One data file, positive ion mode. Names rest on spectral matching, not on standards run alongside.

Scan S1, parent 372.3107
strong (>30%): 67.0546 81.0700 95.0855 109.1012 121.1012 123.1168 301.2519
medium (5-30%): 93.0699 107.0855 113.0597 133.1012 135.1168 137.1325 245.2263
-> Likely formula C21H38O4 ([M+NH4]+, ion C21H42NO4+). (p = 0.89). Retention 348 s.
Peak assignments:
m/z 67.0546 C5H7+
m/z 81.0700 C6H9+
m/z 93.0699 C7H9+
m/z 95.0855 C7H11+
m/z 107.0855 C8H11+
m/z 109.1012 C8H13+
m/z 113.0597 C6H9O2+
m/z 121.1012 C9H13+
m/z 123.1168 C9H15+
m/z 133.1012 C10H13+
m/z 135.1168 C10H15+
m/z 137.1325 C10H17+
m/z 245.2263 C18H29+
m/z 301.2519 C21H33O+ (loss of H9NO3)

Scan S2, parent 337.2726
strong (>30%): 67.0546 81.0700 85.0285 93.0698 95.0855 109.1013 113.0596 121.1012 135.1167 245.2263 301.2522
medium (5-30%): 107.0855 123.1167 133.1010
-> The ion is C21H37O3+. (p = 1.00). Retention 348 s.
Peak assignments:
m/z 67.0546 C5H7+
m/z 81.0700 C6H9+
m/z 85.0285 C4H5O2+
m/z 93.0698 C7H9+
m/z 95.0855 C7H11+
m/z 107.0855 C8H11+
m/z 109.1013 C8H13+
m/z 113.0596 C6H9O2+
m/z 121.1012 C9H13+
m/z 123.1167 C9H15+
m/z 133.1010 C10H13+
m/z 135.1167 C10H15+
m/z 245.2263 C18H29+ (loss of C3H8O3)
m/z 301.2522 C21H33O+ (loss of 2 H2O)

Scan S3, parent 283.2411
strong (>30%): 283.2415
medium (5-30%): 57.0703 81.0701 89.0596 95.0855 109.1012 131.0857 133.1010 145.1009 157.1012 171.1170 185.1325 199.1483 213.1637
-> The ion is C21H31+. (p = 0.99). Retention 348 s.
Peak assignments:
m/z 57.0703 C4H9+
m/z 81.0701 C6H9+
m/z 95.0855 C7H11+
m/z 109.1012 C8H13+
m/z 131.0857 C10H11+
m/z 133.1010 C10H13+
m/z 145.1009 C11H13+
m/z 157.1012 C12H13+
m/z 171.1170 C13H15+
m/z 185.1325 C14H17+ (loss of C7H14)
m/z 199.1483 C15H19+ (loss of C6H12)
m/z 213.1637 C16H21+ (loss of C5H10)
m/z 283.2415 precursor

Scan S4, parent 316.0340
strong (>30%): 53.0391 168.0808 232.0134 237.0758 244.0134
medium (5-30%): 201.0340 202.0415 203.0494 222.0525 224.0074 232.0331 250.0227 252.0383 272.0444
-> Level 2: Efavirenz | C14H9ClF3NO2 | [M+H]+ | C1CC1C#CC1(C(F)(F)F)OC(=O)Nc2ccc(Cl)cc21. Retention 349 s.
Peak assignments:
m/z 53.0391 C4H5+
m/z 168.0808 C12H10N+
m/z 202.0415 C12H9ClN+
m/z 222.0525 C12H7F3N+ (loss of C2H3ClO2)
m/z 232.0134 C10H6ClF3N+ (loss of C4H4O2)
m/z 237.0758 C13H10F3N+•
m/z 244.0134 C11H6ClF3N+ (loss of C3H4O2)
m/z 250.0227 C13H7ClF2N+ (loss of CH3FO2)
m/z 252.0383 C13H9ClF2N+ (loss of CHFO2)
m/z 272.0444 C13H10ClF3N+ (loss of CO2)

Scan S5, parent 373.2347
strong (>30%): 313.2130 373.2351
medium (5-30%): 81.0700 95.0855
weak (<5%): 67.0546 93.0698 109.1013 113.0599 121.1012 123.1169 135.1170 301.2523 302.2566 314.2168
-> Likely formula C21H34O4 ([M+Na]+, ion C21H34NaO4+). (p = 0.97). Retention 349 s.
Peak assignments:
m/z 67.0546 C5H7+
m/z 81.0700 C6H9+
m/z 93.0698 C7H9+
m/z 95.0855 C7H11+
m/z 109.1013 C8H13+
m/z 113.0599 C6H9O2+
m/z 121.1012 C9H13+
m/z 123.1169 C9H15+
m/z 135.1170 C10H15+
m/z 313.2130 C19H30NaO2+ (loss of C2H4O2)
m/z 373.2351 precursor

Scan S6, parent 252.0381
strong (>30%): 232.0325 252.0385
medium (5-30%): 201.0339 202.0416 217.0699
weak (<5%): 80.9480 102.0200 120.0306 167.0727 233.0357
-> Likely formula C13H8ClF2N ([M+H]+, ion C13H9ClF2N+). (p = 0.94). Retention 349 s.
Peak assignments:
m/z 201.0339 C12H8ClN+•
m/z 202.0416 C12H9ClN+ (loss of CF2)
m/z 217.0699 C13H9F2N+•
m/z 232.0325 C13H8ClFN+ (loss of HF)
m/z 252.0385 precursor
Candidates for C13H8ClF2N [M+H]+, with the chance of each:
FC(F)n1c2ccccc2c2cc(Cl)ccc21 (in silico) 16%
FC(F)n1c2ccccc2c2ccc(Cl)cc21 (in silico) 3%
other 81%

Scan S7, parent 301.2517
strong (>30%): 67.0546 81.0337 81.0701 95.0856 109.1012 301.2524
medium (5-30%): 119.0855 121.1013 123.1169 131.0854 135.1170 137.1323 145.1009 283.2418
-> The ion is C21H33O+. (p = 0.99) Possibly an in-source product of S1. Retention 350 s.
Peak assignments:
m/z 67.0546 C5H7+
m/z 81.0337 C5H5O+
m/z 81.0701 C6H9+
m/z 95.0856 C7H11+
m/z 109.1012 C8H13+
m/z 119.0855 C9H11+
m/z 121.1013 C9H13+
m/z 123.1169 C9H15+
m/z 131.0854 C10H11+
m/z 135.1170 C10H15+
m/z 137.1323 C10H17+
m/z 145.1009 C11H13+
m/z 283.2418 C21H31+ (loss of H2O)
m/z 301.2524 precursor

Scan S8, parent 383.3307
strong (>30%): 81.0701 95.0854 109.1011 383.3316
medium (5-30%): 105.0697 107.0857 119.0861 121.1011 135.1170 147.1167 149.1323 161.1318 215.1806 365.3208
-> The ion is C27H43O+. Class: Steroids and steroid derivatives. (p = 1.00). Retention 352 s.
Peak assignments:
m/z 81.0701 C6H9+
m/z 95.0854 C7H11+
m/z 105.0697 C8H9+
m/z 107.0857 C8H11+
m/z 109.1011 C8H13+
m/z 119.0861 C9H11+
m/z 121.1011 C9H13+
m/z 135.1170 C10H15+
m/z 147.1167 C11H15+
m/z 149.1323 C11H17+
m/z 161.1318 C12H17+
m/z 365.3208 C27H41+ (loss of H2O)
m/z 383.3316 precursor

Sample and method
Sample origin: Homo sapiens
Instrument: Q Exactive
Study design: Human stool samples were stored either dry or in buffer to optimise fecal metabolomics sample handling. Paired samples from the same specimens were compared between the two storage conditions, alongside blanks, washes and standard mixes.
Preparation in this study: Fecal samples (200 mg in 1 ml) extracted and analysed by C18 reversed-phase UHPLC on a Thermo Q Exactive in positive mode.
Sample: method: C18 RP UHPLC positive, Q Exactive; material: stool; treatment: stored dry (no buffer)
Dataset: Neurogerm Core buffer-stored samples.
Keywords: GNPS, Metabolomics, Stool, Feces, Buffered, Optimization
